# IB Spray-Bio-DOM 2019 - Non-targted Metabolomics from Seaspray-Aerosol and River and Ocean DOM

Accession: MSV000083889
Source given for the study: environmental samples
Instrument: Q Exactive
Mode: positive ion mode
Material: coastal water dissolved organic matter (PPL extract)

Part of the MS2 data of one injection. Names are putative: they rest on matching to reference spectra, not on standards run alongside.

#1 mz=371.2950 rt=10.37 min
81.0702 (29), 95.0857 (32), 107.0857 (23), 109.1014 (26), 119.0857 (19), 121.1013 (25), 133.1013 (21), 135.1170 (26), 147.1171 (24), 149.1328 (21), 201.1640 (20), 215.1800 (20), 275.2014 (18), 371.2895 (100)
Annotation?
[M+H-H2O]+ of C25H40O3; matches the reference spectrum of COC(=O)CCC(C)C1CCC2C3CCC4C=CCCC4(C)C3CC(O)C12C.
Peak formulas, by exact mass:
275.2014: C18H27O2+ loss of C7H12
215.1800: C16H23+
201.1640: C15H21+
149.1328: C11H17+
147.1171: C11H15+
135.1170: C10H15+
133.1013: C10H13+
121.1013: C9H13+
119.0857: C9H11+
109.1014: C8H13+
107.0857: C8H11+
95.0857: C7H11+

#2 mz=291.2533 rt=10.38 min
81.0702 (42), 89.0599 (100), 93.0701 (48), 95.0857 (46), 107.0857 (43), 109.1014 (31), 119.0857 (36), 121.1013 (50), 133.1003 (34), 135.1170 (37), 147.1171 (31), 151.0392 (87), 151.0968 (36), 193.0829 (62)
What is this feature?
C16H35O4+; most likely C16H34O4 as [M+H]+. No structure assigned.
Peak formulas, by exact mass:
151.0968: C6H15O4+
147.1171: C11H15+
135.1170: C10H15+
121.1013: C9H13+
119.0857: C9H11+
109.1014: C8H13+
107.0857: C8H11+
95.0857: C7H11+
93.0701: C7H9+
81.0702: C6H9+
Possible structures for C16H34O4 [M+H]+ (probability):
0.20 2-[2-(2-decoxyethoxy)ethoxy]ethanol, CCCCCCCCCCOCCOCCOCCO
0.80 other

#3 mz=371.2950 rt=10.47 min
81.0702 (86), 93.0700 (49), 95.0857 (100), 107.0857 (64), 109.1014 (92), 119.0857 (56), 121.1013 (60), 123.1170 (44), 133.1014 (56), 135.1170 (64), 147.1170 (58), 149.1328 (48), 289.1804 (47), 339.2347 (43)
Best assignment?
Ion formula C25H39O2+; adduct and structure open.
Peak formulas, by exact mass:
149.1328: C11H17+
147.1170: C11H15+
135.1170: C10H15+
133.1014: C10H13+
123.1170: C9H15+
121.1013: C9H13+
119.0857: C9H11+
109.1014: C8H13+
107.0857: C8H11+
95.0857: C7H11+
93.0700: C7H9+
81.0702: C6H9+

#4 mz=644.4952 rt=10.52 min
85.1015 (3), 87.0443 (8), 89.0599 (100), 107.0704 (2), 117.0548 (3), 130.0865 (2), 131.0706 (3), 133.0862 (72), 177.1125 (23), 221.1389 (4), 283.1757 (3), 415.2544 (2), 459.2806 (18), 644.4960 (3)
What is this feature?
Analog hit: Polidocanol | CCCCCCCCCCCCOCCOCCOCCOCCOCCOCCOCCOCCOCCO | [M+NH4]+ | delta +44.0262 | +C2H4O. Ion C32H70NO11+, neutral C32H66O11. The formula is firmer than the structure.
Peak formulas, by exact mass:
644.4960: C32H70NO11+ (precursor)
459.2806: C20H43O11+
415.2544: C18H39O10+
283.1757: C12H27O7+
221.1389: C10H21O5+
177.1125: C8H17O4+
133.0862: C6H13O3+
131.0706: C6H11O3+
107.0704: C4H11O3+
89.0599: C4H9O2+
87.0443: C4H7O2+
85.1015: C6H13+

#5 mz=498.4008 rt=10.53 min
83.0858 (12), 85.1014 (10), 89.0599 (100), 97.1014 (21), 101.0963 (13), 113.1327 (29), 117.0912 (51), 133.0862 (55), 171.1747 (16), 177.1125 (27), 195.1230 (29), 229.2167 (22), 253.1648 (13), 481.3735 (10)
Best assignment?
C25H56NO8+; most likely C25H52O8 as [M+NH4]+. No structure assigned.
Peak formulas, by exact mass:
481.3735: C25H53O8+ loss of NH3
253.1648: C11H25O6+
229.2167: C14H29O2+
195.1230: C8H19O5+
177.1125: C8H17O4+
171.1747: C11H23O+
133.0862: C6H13O3+
117.0912: C6H13O2+
113.1327: C8H17+
101.0963: C6H13O+
97.1014: C7H13+
89.0599: C4H9O2+
85.1014: C6H13+
83.0858: C6H11+
Possible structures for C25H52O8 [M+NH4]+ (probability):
0.17 CCCCCCCCOCC(C)OCC(C)OCC(C)OCCOCCOCCOCCO (in silico)
0.83 other

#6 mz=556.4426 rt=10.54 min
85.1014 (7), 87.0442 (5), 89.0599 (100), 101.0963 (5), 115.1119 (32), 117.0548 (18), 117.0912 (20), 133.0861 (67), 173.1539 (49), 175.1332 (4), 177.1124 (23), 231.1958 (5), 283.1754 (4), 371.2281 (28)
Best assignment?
C28H62NO9+; most likely C28H58O9 as [M+NH4]+. No structure assigned. Class: Organooxygen compounds.
Peak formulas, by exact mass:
371.2281: C16H35O9+
231.1958: C13H27O3+
177.1124: C8H17O4+
175.1332: C9H19O3+
173.1539: C10H21O2+
133.0861: C6H13O3+
117.0912: C6H13O2+
117.0548: C5H9O3+
115.1119: C7H15O+
101.0963: C6H13O+
89.0599: C4H9O2+
87.0442: C4H7O2+
85.1014: C6H13+

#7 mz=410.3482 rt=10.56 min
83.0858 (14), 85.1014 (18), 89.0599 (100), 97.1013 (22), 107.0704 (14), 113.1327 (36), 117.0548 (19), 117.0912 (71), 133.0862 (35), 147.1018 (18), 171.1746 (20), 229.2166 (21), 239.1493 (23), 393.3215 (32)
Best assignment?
C21H48NO6+; most likely C21H44O6 as [M+NH4]+. No structure assigned. Class: Organooxygen compounds.
Peak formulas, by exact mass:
393.3215: C21H45O6+ loss of NH3
239.1493: C10H23O6+
171.1746: C11H23O+
147.1018: C7H15O3+
117.0912: C6H13O2+
117.0548: C5H9O3+
113.1327: C8H17+
107.0704: C4H11O3+
97.1013: C7H13+
85.1014: C6H13+
83.0858: C6H11+
Possible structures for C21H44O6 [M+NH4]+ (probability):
0.10 CCCCCCCCOCC(C)OCC(C)OCC(C)OCCOCCO (in silico)
0.90 other

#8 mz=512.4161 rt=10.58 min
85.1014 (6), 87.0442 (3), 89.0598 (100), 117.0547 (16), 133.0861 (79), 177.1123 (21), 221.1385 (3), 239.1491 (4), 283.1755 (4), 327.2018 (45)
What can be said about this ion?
C26H58NO8+; most likely C26H54O8 as [M+NH4]+. No structure assigned.
Peak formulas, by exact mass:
327.2018: C14H31O8+
283.1755: C12H27O7+
239.1491: C10H23O6+
177.1123: C8H17O4+
133.0861: C6H13O3+
117.0547: C5H9O3+
89.0598: C4H9O2+
85.1014: C6H13+
Possible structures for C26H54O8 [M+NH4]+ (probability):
0.30 Dodecylheptaglycol, CCCCCCCCCCCCOCCOCCOCCOCCOCCOCCOCCO
0.05 CCCCCCCCCCC(C)OCCOCCOCCOCCOCCOCCOCCO (in silico)
0.65 other

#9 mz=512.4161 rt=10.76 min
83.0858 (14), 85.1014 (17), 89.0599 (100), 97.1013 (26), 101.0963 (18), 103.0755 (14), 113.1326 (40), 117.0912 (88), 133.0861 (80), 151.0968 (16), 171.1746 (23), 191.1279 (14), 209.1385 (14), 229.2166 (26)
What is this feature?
C26H58NO8+; most likely C26H54O8 as [M+NH4]+. No structure assigned.
Peak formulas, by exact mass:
229.2166: C14H29O2+
209.1385: C9H21O5+
191.1279: C9H19O4+
171.1746: C11H23O+
151.0968: C6H15O4+
133.0861: C6H13O3+
117.0912: C6H13O2+
113.1326: C8H17+
103.0755: C5H11O2+
101.0963: C6H13O+
97.1013: C7H13+
89.0599: C4H9O2+
85.1014: C6H13+
83.0858: C6H11+
Possible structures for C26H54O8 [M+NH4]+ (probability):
0.12 CCCCCCCCOCC(C)OCC(C)OCC(C)OCC(C)OCCOCCOCCO (in silico)
0.88 other

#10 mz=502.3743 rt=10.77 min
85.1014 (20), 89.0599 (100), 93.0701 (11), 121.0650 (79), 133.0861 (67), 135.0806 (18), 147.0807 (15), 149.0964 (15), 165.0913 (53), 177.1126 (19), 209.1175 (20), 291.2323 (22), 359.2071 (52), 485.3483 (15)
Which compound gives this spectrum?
Ion formula C27H52NO7+; adduct and structure open.
Peak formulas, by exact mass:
485.3483: C27H49O7+ loss of NH3
359.2071: C18H31O7+
209.1175: C12H17O3+
165.0913: C10H13O2+
149.0964: C10H13O+
147.0807: C10H11O+
135.0806: C9H11O+
121.0650: C8H9O+
93.0701: C7H9+
85.1014: C6H13+

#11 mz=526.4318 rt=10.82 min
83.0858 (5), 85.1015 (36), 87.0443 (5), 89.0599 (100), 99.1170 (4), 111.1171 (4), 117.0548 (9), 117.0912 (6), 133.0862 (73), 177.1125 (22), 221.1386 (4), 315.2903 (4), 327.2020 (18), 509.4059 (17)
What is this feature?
C27H60NO8+; most likely C27H56O8 as [M+NH4]+. No structure assigned. Class: Organooxygen compounds.
Peak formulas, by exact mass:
509.4059: C27H57O8+ loss of NH3
327.2020: C14H31O8+
117.0912: C6H13O2+
117.0548: C5H9O3+
111.1171: C8H15+
99.1170: C7H15+
87.0443: C4H7O2+
85.1015: C6H13+
83.0858: C6H11+
Possible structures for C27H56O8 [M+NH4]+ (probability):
0.19 CCCCCCCCCCCCCOCCOCCOCCOCCOCCOCCOCCO
0.10 CCCCCCCCCCCC(C)OCCOCCOCCOCCOCCOCCOCCO (in silico)
0.71 other

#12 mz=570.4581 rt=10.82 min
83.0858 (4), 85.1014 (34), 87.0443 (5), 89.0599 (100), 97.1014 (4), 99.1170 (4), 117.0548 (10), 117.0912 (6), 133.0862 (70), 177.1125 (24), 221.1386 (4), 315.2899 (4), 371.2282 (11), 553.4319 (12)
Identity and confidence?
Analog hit: Polidocanol | CCCCCCCCCCCCOCCOCCOCCOCCOCCOCCOCCOCCOCCO | [M+NH4]+ | delta -30.0106 | -CH2O. So [M+NH4]+ of C29H60O9. The scaffold is a hypothesis.
Peak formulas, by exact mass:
553.4319: C29H61O9+ loss of NH3
371.2282: C16H35O9+
221.1386: C10H21O5+
177.1125: C8H17O4+
133.0862: C6H13O3+
117.0912: C6H13O2+
99.1170: C7H15+
97.1014: C7H13+
89.0599: C4H9O2+
87.0443: C4H7O2+
85.1014: C6H13+
83.0858: C6H11+

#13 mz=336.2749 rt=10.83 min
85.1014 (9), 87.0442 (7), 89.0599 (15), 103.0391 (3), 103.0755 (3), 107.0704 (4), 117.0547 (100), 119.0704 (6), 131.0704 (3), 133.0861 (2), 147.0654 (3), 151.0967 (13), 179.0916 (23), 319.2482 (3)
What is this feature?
C17H38NO5+; most likely C17H34O5 as [M+NH4]+. No structure assigned.
Peak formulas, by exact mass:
179.0916: C7H15O5+
151.0967: C6H15O4+
119.0704: C5H11O3+
117.0547: C5H9O3+
107.0704: C4H11O3+
87.0442: C4H7O2+
85.1014: C6H13+
Possible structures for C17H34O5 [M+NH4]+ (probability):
0.22 methyl 2-[2-(2-decoxyethoxy)ethoxy]acetate, CCCCCCCCCCOCCOCCOCC(=O)OC
0.78 other

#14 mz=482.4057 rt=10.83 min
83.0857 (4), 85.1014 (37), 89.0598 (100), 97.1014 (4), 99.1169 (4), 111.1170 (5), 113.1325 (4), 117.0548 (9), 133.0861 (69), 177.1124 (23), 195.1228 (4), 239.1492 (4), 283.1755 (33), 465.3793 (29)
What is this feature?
C25H56NO7+; most likely C25H52O7 as [M+NH4]+. No structure assigned. Class: Organooxygen compounds.
Peak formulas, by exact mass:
465.3793: C25H53O7+ loss of NH3
283.1755: C12H27O7+
239.1492: C10H23O6+
195.1228: C8H19O5+
117.0548: C5H9O3+
111.1170: C8H15+
99.1169: C7H15+
85.1014: C6H13+
Possible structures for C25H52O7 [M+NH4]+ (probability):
0.30 CCCCCCCCCCCCCOCCOCCOCCOCCOCCOCCO
0.09 CC(C)CCCCCCCCCCOCCOCCOCCOCCOCCOCCO
0.61 other

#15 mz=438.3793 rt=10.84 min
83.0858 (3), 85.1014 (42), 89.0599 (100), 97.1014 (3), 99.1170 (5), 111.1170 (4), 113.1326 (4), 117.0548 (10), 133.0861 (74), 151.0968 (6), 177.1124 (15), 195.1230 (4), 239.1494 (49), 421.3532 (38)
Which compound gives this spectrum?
C23H52NO6+; most likely C23H48O6 as [M+NH4]+. No structure assigned.
Peak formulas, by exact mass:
421.3532: C23H49O6+ loss of NH3
239.1494: C10H23O6+
195.1230: C8H19O5+
151.0968: C6H15O4+
117.0548: C5H9O3+
113.1326: C8H17+
111.1170: C8H15+
99.1170: C7H15+
85.1014: C6H13+
Possible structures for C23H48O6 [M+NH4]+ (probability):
0.30 2-[2-[2-[2-(2-tridecoxyethoxy)ethoxy]ethoxy]ethoxy]ethanol, CCCCCCCCCCCCCOCCOCCOCCOCCOCCO
0.70 other

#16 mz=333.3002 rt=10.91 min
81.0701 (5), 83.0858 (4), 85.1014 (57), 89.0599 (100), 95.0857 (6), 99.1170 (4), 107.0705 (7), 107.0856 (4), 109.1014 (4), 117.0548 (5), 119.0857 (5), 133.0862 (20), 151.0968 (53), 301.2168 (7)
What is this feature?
Ion formula C19H41O4+; adduct and structure open.
Peak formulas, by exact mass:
151.0968: C6H15O4+
119.0857: C9H11+
117.0548: C5H9O3+
109.1014: C8H13+
107.0856: C8H11+
107.0705: C4H11O3+
95.0857: C7H11+
85.1014: C6H13+
81.0701: C6H9+

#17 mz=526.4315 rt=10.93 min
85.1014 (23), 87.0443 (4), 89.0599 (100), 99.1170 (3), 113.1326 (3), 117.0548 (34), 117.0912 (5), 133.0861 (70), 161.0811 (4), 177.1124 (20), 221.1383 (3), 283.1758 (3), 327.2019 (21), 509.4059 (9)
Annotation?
C27H60NO8+; most likely C27H56O8 as [M+NH4]+. No structure assigned.
Peak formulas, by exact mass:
509.4059: C27H57O8+ loss of NH3
327.2019: C14H31O8+
117.0912: C6H13O2+
117.0548: C5H9O3+
85.1014: C6H13+
Possible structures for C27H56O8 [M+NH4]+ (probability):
0.19 CCCCCCCCCCCCCOCCOCCOCCOCCOCCOCCOCCO
0.10 CCCCCCCCCCCC(C)OCCOCCOCCOCCOCCOCCOCCO (in silico)
0.71 other

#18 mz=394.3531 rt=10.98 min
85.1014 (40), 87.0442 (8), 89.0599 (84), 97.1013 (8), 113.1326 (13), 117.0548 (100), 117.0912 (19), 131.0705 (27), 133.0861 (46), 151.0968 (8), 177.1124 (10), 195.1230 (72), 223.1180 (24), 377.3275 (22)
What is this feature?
C21H48NO5+; most likely C21H44O5 as [M+NH4]+. No structure assigned.
Peak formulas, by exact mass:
377.3275: C21H45O5+ loss of NH3
195.1230: C8H19O5+
151.0968: C6H15O4+
131.0705: C6H11O3+
117.0912: C6H13O2+
117.0548: C5H9O3+
113.1326: C8H17+
97.1013: C7H13+
87.0442: C4H7O2+
85.1014: C6H13+
Possible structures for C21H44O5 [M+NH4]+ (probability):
0.39 2-[2-[2-(2-tridecoxyethoxy)ethoxy]ethoxy]ethanol, CCCCCCCCCCCCCOCCOCCOCCOCCO
0.11 2-[2-[2-[2-(11-methyldodecoxy)ethoxy]ethoxy]ethoxy]ethanol, CC(C)CCCCCCCCCCOCCOCCOCCOCCO
0.03 CCCCCCCCCC(C)CCOCCOCCOCCOCCO (in silico)
0.47 other

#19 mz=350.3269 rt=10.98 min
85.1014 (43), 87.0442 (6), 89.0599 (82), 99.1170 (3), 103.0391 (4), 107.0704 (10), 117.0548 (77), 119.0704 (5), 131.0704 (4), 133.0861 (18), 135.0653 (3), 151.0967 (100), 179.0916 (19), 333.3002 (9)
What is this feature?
C19H44NO4+; most likely C19H40O4 as [M+NH4]+. No structure assigned.
Peak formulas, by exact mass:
333.3002: C19H41O4+ loss of NH3
151.0967: C6H15O4+
119.0704: C5H11O3+
117.0548: C5H9O3+
107.0704: C4H11O3+
87.0442: C4H7O2+
85.1014: C6H13+
Possible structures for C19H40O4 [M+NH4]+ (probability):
0.48 2-[2-(2-tridecoxyethoxy)ethoxy]ethanol, CCCCCCCCCCCCCOCCOCCOCCO
0.52 other

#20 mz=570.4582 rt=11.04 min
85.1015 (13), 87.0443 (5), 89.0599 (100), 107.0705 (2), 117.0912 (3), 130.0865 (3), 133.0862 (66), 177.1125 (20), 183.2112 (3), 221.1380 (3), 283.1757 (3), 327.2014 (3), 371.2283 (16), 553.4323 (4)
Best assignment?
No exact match. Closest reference: Polidocanol, CCCCCCCCCCCCOCCOCCOCCOCCOCCOCCOCCOCCOCCO ([M+NH4]+ 600.4681), shifted by -30.0106 (-CH2O). Ion C29H64NO9+, neutral C29H60O9. The scaffold is a hypothesis.
Peak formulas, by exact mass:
553.4323: C29H61O9+ loss of NH3
371.2283: C16H35O9+
327.2014: C14H31O8+
283.1757: C12H27O7+
221.1380: C10H21O5+
183.2112: C13H27+
177.1125: C8H17O4+
133.0862: C6H13O3+
117.0912: C6H13O2+
107.0705: C4H11O3+
89.0599: C4H9O2+
87.0443: C4H7O2+
85.1015: C6H13+

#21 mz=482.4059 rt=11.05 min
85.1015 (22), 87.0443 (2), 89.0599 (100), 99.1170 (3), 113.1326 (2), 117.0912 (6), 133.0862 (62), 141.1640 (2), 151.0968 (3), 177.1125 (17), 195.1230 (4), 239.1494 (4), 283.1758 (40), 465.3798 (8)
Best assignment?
C25H56NO7+; most likely C25H52O7 as [M+NH4]+. No structure assigned. Class: Organooxygen compounds.
Peak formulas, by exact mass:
465.3798: C25H53O7+ loss of NH3
283.1758: C12H27O7+
117.0912: C6H13O2+
85.1015: C6H13+
Possible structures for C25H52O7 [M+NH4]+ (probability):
0.30 CCCCCCCCCCCCCOCCOCCOCCOCCOCCOCCO
0.09 CC(C)CCCCCCCCCCOCCOCCOCCOCCOCCOCCO
0.61 other

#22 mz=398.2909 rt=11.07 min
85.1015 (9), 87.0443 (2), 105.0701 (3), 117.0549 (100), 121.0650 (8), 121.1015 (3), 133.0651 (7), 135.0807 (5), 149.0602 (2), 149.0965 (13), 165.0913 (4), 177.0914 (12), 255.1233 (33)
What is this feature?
Ion formula C22H40NO5+; adduct and structure open.
Peak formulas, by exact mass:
255.1233: C13H19O5+
177.0914: C11H13O2+
149.0965: C10H13O+
135.0807: C9H11O+
133.0651: C9H9O+
121.0650: C8H9O+
117.0549: C5H9O3+
85.1015: C6H13+

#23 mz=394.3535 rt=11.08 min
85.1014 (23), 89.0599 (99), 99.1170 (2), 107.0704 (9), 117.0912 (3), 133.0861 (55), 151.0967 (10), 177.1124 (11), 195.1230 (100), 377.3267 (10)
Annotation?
C21H48NO5+; most likely C21H44O5 as [M+NH4]+. No structure assigned.
Peak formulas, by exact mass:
377.3267: C21H45O5+ loss of NH3
195.1230: C8H19O5+
151.0967: C6H15O4+
107.0704: C4H11O3+
85.1014: C6H13+
Possible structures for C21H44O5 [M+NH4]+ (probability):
0.13 2-[2-[2-(2-tridecoxyethoxy)ethoxy]ethoxy]ethanol, CCCCCCCCCCCCCOCCOCCOCCOCCO
0.06 2-[2-[2-(2-tridecan-7-yloxyethoxy)ethoxy]ethoxy]ethanol, CCCCCCC(CCCCCC)OCCOCCOCCOCCO
0.04 CCCCCCCCCCCC(C)OCCOCCOCCOCCO (in silico)
0.77 other

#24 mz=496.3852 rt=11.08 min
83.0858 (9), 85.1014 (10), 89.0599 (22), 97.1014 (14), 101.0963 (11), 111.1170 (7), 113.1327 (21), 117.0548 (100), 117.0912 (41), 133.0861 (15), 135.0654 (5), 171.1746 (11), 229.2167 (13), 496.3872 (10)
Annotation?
C25H54NO8+; most likely C25H50O8 as [M+NH4]+. No structure assigned.
Peak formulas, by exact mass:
496.3872: C25H54NO8+ (precursor)
229.2167: C14H29O2+
171.1746: C11H23O+
135.0654: C5H11O4+
133.0861: C6H13O3+
117.0912: C6H13O2+
117.0548: C5H9O3+
113.1327: C8H17+
111.1170: C8H15+
101.0963: C6H13O+
97.1014: C7H13+
89.0599: C4H9O2+
85.1014: C6H13+
83.0858: C6H11+

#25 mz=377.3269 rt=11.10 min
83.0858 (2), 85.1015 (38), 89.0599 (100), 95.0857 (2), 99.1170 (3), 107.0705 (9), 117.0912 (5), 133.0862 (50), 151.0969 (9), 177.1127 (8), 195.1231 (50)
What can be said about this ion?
C21H45O5+; most likely C21H44O5 as [M+H]+. No structure assigned.
Peak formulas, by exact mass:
195.1231: C8H19O5+
151.0969: C6H15O4+
117.0912: C6H13O2+
107.0705: C4H11O3+
85.1015: C6H13+
Possible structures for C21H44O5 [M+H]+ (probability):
0.43 2-[2-[2-(2-tridecoxyethoxy)ethoxy]ethoxy]ethanol, CCCCCCCCCCCCCOCCOCCOCCOCCO
0.05 2-[2-[2-[2-(11-methyldodecoxy)ethoxy]ethoxy]ethoxy]ethanol, CC(C)CCCCCCCCCCOCCOCCOCCOCCO
0.52 other

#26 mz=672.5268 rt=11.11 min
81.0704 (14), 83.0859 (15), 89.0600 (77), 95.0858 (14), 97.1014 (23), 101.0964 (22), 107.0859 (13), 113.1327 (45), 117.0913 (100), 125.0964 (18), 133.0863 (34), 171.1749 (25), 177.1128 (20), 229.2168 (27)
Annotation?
C34H74NO11+; most likely C34H70O11 as [M+NH4]+. No structure assigned. Class: Organooxygen compounds.
Peak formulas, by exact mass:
229.2168: C14H29O2+
177.1128: C8H17O4+
171.1749: C11H23O+
133.0863: C6H13O3+
125.0964: C8H13O+
117.0913: C6H13O2+
113.1327: C8H17+
107.0859: C8H11+
101.0964: C6H13O+
97.1014: C7H13+
95.0858: C7H11+
89.0600: C4H9O2+
83.0859: C6H11+
81.0704: C6H9+
Possible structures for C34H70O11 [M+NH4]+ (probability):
0.19 CCCCCCCCOCC(C)OCC(C)OCC(C)OCC(C)OCC(C)OCC(C)OCCOCCOCCOCCO (in silico)
0.81 other

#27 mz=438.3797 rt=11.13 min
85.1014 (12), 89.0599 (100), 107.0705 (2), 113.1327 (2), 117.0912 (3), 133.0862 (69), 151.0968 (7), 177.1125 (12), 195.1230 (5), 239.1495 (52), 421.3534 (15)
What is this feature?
C23H52NO6+; most likely C23H48O6 as [M+NH4]+. No structure assigned.
Peak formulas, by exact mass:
421.3534: C23H49O6+ loss of NH3
239.1495: C10H23O6+
195.1230: C8H19O5+
151.0968: C6H15O4+
85.1014: C6H13+
Possible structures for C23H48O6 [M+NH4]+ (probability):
0.30 2-[2-[2-[2-(2-tridecoxyethoxy)ethoxy]ethoxy]ethoxy]ethanol, CCCCCCCCCCCCCOCCOCCOCCOCCOCCO
0.70 other

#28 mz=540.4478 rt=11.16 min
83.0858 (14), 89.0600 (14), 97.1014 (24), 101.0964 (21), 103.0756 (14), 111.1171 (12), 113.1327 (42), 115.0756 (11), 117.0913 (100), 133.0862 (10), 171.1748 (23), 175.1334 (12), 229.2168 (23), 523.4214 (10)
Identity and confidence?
C28H62NO8+; most likely C28H58O8 as [M+NH4]+. No structure assigned.
Peak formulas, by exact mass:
523.4214: C28H59O8+ loss of NH3
229.2168: C14H29O2+
175.1334: C9H19O3+
171.1748: C11H23O+
117.0913: C6H13O2+
115.0756: C6H11O2+
113.1327: C8H17+
111.1171: C8H15+
103.0756: C5H11O2+
101.0964: C6H13O+
97.1014: C7H13+
83.0858: C6H11+

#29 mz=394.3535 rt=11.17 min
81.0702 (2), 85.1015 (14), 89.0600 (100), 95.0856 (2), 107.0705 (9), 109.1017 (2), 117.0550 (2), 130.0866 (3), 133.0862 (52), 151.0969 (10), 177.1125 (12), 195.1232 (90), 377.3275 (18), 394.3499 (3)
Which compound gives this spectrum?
C21H48NO5+; most likely C21H44O5 as [M+NH4]+. No structure assigned.
Peak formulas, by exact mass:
394.3499: C21H48NO5+ (precursor)
377.3275: C21H45O5+ loss of NH3
195.1232: C8H19O5+
151.0969: C6H15O4+
107.0705: C4H11O3+
85.1015: C6H13+
Possible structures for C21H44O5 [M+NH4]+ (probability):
0.13 2-[2-[2-(2-tridecoxyethoxy)ethoxy]ethoxy]ethanol, CCCCCCCCCCCCCOCCOCCOCCOCCO
0.06 2-[2-[2-(2-tridecan-7-yloxyethoxy)ethoxy]ethoxy]ethanol, CCCCCCC(CCCCCC)OCCOCCOCCOCCO
0.04 CCCCCCCCCCCC(C)OCCOCCOCCOCCO (in silico)
0.77 other

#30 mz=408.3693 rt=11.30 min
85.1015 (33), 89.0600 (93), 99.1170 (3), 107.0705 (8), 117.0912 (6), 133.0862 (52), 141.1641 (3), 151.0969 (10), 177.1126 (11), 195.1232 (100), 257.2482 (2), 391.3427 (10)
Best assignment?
C22H50NO5+; most likely C22H46O5 as [M+NH4]+. No structure assigned.
Peak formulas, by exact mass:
391.3427: C22H47O5+ loss of NH3
195.1232: C8H19O5+
151.0969: C6H15O4+
117.0912: C6H13O2+
107.0705: C4H11O3+
85.1015: C6H13+
Possible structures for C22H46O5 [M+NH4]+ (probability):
0.55 2-[2-[2-(2-tetradecoxyethoxy)ethoxy]ethoxy]ethanol, CCCCCCCCCCCCCCOCCOCCOCCOCCO
0.45 other
